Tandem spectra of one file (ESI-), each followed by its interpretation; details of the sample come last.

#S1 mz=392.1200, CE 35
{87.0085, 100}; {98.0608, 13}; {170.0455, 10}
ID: Likely formula C15H23NO11 ([M-H]-, ion C15H22NO11-). Likely class: Organooxygen compounds. Observed at 6.1 min.
Peaks: 87.0085 C3H3O3- | 98.0608 C5H8NO- | 170.0455 C7H8NO4-
Possible structures for C15H23NO11 [M-H]- (probability): CC(=O)NC1C(O)CC(O)(C(=O)O)OC1C(O)C(COC(C)=O)OC(C)=O (18%) | CC(=O)NC1C(O)CC(O)(C(=O)O)OC1C(OC(C)=O)C(O)COC(C)=O (12%) | CC(=O)NC(C(O)CC(=O)C(=O)O)C(O)C(OC(C)=O)C(O)COC(C)=O (3%) | other (67%)

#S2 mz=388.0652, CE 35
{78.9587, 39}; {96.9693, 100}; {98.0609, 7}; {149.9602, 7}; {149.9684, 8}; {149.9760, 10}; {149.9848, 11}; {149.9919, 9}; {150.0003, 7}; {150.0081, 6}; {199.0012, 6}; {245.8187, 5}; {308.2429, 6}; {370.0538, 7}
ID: Composition C11H19NO12P-; not identified further. Likely class: Organooxygen compounds. Observed at 6.1 min.
Peaks: 78.9587 O3P- | 96.9693 H2O4P- | 98.0609 C5H8NO- | 149.9602 C2HNO5P- | 149.9684 C2NO7- | 199.0012 C4H8O7P- | 370.0538 C11H17NO11P-

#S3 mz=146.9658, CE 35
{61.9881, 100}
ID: Unknown. Observed at 6.1 min.

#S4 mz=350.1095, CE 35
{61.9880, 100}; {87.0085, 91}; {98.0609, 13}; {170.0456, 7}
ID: Ion formula probably C13H20NO10-. Observed at 6.2 min.
Peaks: 87.0085 C3H3O3- | 98.0609 C5H8NO- | 170.0456 C7H8NO4-

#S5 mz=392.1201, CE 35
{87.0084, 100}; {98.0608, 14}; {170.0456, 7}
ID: Likely formula C15H23NO11 ([M-H]-, ion C15H22NO11-). Likely class: Organooxygen compounds. Observed at 6.2 min.
Peaks: 87.0084 C3H3O3- | 98.0608 C5H8NO- | 170.0456 C7H8NO4-
Possible structures for C15H23NO11 [M-H]- (probability): CC(=O)NC1C(O)CC(O)(C(=O)O)OC1C(O)C(COC(C)=O)OC(C)=O (18%) | CC(=O)NC1C(O)CC(O)(C(=O)O)OC1C(OC(C)=O)C(O)COC(C)=O (12%) | CC(=O)NC(C(O)CC(=O)C(=O)O)C(O)C(OC(C)=O)C(O)COC(C)=O (3%) | other (67%)

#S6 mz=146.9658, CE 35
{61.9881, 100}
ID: Unknown. Observed at 6.2 min.

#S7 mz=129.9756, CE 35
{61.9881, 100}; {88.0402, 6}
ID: Unknown. Observed at 6.2 min.

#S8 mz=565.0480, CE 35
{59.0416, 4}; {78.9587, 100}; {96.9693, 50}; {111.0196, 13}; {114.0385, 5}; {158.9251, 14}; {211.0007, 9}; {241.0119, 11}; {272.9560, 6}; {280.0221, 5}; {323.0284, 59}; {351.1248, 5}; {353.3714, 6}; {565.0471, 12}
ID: Putatively Uridine diphosphate glucose (C15H24N2O17P2, [M-H]-): O=c1nc(O)ccn1C1OC(COP(=O)(O)OP(=O)(O)OC2OC(CO)C(O)C(O)C2O)C(O)C1O No standard was run, so an isomer is possible. Class: Pyrimidine nucleotides. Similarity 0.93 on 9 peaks. Observed at 6.2 min.
Peaks: 78.9587 O3P- | 96.9693 H2O4P- | 111.0196 C4H3N2O2- | 211.0007 C5H8O7P- | 241.0119 C6H10O8P- | 272.9560 C5H7O9P2- | 280.0221 C8H11NO8P- | 323.0284 C9H12N2O9P- | 565.0471 C15H23N2O17P2- (precursor)

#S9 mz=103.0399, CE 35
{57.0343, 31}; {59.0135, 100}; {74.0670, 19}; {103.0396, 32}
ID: Composition C4H7O3-; not identified further. Observed at 6.3 min.
Peaks: 57.0343 C3H5O- | 59.0135 C2H3O2- | 103.0396 C4H7O3- (precursor)

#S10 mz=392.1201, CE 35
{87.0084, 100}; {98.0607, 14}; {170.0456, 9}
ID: Likely formula C15H23NO11 ([M-H]-, ion C15H22NO11-). Likely class: Organooxygen compounds. Observed at 6.3 min.
Peaks: 87.0084 C3H3O3- | 98.0607 C5H8NO- | 170.0456 C7H8NO4-
Possible structures for C15H23NO11 [M-H]- (probability): CC(=O)NC1C(O)CC(O)(C(=O)O)OC1C(O)C(COC(C)=O)OC(C)=O (18%) | CC(=O)NC1C(O)CC(O)(C(=O)O)OC1C(OC(C)=O)C(O)COC(C)=O (12%) | CC(=O)NC(C(O)CC(=O)C(=O)O)C(O)C(OC(C)=O)C(O)COC(C)=O (3%) | other (67%)

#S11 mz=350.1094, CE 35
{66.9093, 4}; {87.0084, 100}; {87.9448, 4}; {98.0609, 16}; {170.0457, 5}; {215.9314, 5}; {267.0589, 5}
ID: Likely formula C13H21NO10 ([M-H]-, ion C13H20NO10-). Likely class: Organooxygen compounds. Observed at 6.3 min.
Peaks: 87.0084 C3H3O3- | 98.0609 C5H8NO- | 170.0457 C7H8NO4-
Possible structures for C13H21NO10 [M-H]- (probability): N-Acetyl-9-O-acetylneuraminic acid, CC(=O)NC1C(O)CC(O)(C(=O)O)OC1C(O)C(O)COC(C)=O (47%) | 7-O-Acetyl-N-acetylneuraminic acid, CC(=O)NC1C(O)CC(O)(C(=O)O)OC1C(OC(C)=O)C(O)CO (10%) | CC(=O)NC(C(O)CC(=O)C(=O)O)C(O)C(O)C(O)COC(C)=O (5%) | CC(=O)NC1C(O)CC(O)(C(=O)O)OC1C(O)C(CO)OC(C)=O (4%) | CC(=O)NC1C(OC(C)=O)CC(O)(C(=O)O)OC1C(O)C(O)CO (3%) | other (31%)

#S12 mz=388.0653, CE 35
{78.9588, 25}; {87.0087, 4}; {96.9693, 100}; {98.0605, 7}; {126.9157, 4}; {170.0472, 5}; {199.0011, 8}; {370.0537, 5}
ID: Composition C11H19NO12P-; not identified further. Likely class: Organooxygen compounds. Observed at 6.3 min.
Peaks: 78.9588 O3P- | 87.0087 C3H3O3- | 96.9693 H2O4P- | 98.0605 C5H8NO- | 199.0011 C4H8O7P- | 370.0537 C11H17NO11P-

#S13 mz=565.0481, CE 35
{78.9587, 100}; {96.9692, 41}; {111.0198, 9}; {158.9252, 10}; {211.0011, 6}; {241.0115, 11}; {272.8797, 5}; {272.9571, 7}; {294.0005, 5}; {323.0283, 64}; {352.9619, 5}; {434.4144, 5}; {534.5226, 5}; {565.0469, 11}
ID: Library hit: Uridine diphosphate glucose; C15H24N2O17P2; [M-H]-; O=c1nc(O)ccn1C1OC(COP(=O)(O)OP(=O)(O)OC2OC(CO)C(O)C(O)C2O)C(O)C1O. No standard was run, so an isomer is possible. Class: Pyrimidine nucleotides. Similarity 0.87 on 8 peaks. Observed at 6.3 min.
Peaks: 78.9587 O3P- | 96.9692 H2O4P- | 111.0198 C4H3N2O2- | 211.0011 C5H8O7P- | 241.0115 C6H10O8P- | 323.0283 C9H12N2O9P- | 565.0469 C15H23N2O17P2- (precursor)

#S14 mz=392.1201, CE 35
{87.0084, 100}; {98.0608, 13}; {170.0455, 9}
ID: Likely formula C15H23NO11 ([M-H]-, ion C15H22NO11-). Likely class: Organooxygen compounds. Observed at 6.4 min.
Peaks: 87.0084 C3H3O3- | 98.0608 C5H8NO- | 170.0455 C7H8NO4-
Possible structures for C15H23NO11 [M-H]- (probability): CC(=O)NC1C(O)CC(O)(C(=O)O)OC1C(O)C(COC(C)=O)OC(C)=O (18%) | CC(=O)NC1C(O)CC(O)(C(=O)O)OC1C(OC(C)=O)C(O)COC(C)=O (12%) | CC(=O)NC(C(O)CC(=O)C(=O)O)C(O)C(OC(C)=O)C(O)COC(C)=O (3%) | other (67%)

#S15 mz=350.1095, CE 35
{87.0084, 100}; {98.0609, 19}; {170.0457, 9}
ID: Likely formula C13H21NO10 ([M-H]-, ion C13H20NO10-). Likely class: Organooxygen compounds. Observed at 6.4 min.
Peaks: 87.0084 C3H3O3- | 98.0609 C5H8NO- | 170.0457 C7H8NO4-
Possible structures for C13H21NO10 [M-H]- (probability): N-Acetyl-9-O-acetylneuraminic acid, CC(=O)NC1C(O)CC(O)(C(=O)O)OC1C(O)C(O)COC(C)=O (23%) | 7-O-Acetyl-N-acetylneuraminic acid, CC(=O)NC1C(O)CC(O)(C(=O)O)OC1C(OC(C)=O)C(O)CO (11%) | CC(=O)NC1C(OC(C)=O)CC(O)(C(=O)O)OC1C(O)C(O)CO (6%) | other (60%)

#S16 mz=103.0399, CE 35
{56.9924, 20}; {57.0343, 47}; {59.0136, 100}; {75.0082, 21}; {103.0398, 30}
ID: Composition C4H7O3-; not identified further. Observed at 6.4 min.
Peaks: 57.0343 C3H5O- | 59.0136 C2H3O2- | 75.0082 C2H3O3- | 103.0398 C4H7O3- (precursor)

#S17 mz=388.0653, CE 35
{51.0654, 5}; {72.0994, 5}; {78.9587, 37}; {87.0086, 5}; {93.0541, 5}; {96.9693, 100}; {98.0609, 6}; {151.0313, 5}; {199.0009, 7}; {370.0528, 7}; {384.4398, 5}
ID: Composition C11H19NO12P-; not identified further. Likely class: Organooxygen compounds. Observed at 6.4 min.
Peaks: 78.9587 O3P- | 87.0086 C3H3O3- | 96.9693 H2O4P- | 98.0609 C5H8NO- | 199.0009 C4H8O7P- | 370.0528 C11H17NO11P-

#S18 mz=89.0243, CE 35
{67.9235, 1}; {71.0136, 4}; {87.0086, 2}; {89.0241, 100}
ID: Composition C3H5O3-; not identified further. Observed at 6.4 min.
Peaks: 71.0136 C3H3O2- | 89.0241 C3H5O3- (precursor)
Possible structures for C3H6O3 [M-H]- (probability): Dihydroxyacetone, O=C(CO)CO (29%) | 1,1-dihydroxypropan-2-one, CC(=O)C(O)O (4%) | Lactic acid, CC(O)C(=O)O (4%) | other (63%)

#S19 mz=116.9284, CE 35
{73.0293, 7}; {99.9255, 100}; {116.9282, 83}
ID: Unknown. Observed at 6.4 min.

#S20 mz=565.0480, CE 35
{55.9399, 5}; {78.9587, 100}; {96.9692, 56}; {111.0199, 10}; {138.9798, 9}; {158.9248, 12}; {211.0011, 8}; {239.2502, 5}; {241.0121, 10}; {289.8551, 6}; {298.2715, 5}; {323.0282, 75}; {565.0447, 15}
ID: [M-H]-, C15H24N2O17P2, O=c1nc(O)ccn1C1OC(COP(=O)(O)OP(=O)(O)OC2OC(CO)C(O)C(O)C2O)C(O)C1O, Uridine diphosphate glucose [level 2] No standard was run, so an isomer is possible. Compound class: Nucleosides, nucleotides, and analogues > Pyrimidine nucleotides. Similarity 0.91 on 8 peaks. Observed at 6.4 min.
Peaks: 78.9587 O3P- | 96.9692 H2O4P- | 111.0199 C4H3N2O2- | 138.9798 C2H4O5P- | 211.0011 C5H8O7P- | 241.0121 C6H10O8P- | 323.0282 C9H12N2O9P- | 565.0447 C15H23N2O17P2- (precursor)

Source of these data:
Sample origin: Homo sapiens
Instrument: Thermo Fusion Tribrid Orbitrap
Study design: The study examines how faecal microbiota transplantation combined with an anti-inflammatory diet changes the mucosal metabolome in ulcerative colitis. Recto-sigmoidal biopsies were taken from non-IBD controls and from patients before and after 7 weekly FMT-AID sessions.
Run details: clinical group: non-IBD control; treatment: none (non-IBD control); material: colon biopsy; factor: Control; sample source: Biopsy
Dataset: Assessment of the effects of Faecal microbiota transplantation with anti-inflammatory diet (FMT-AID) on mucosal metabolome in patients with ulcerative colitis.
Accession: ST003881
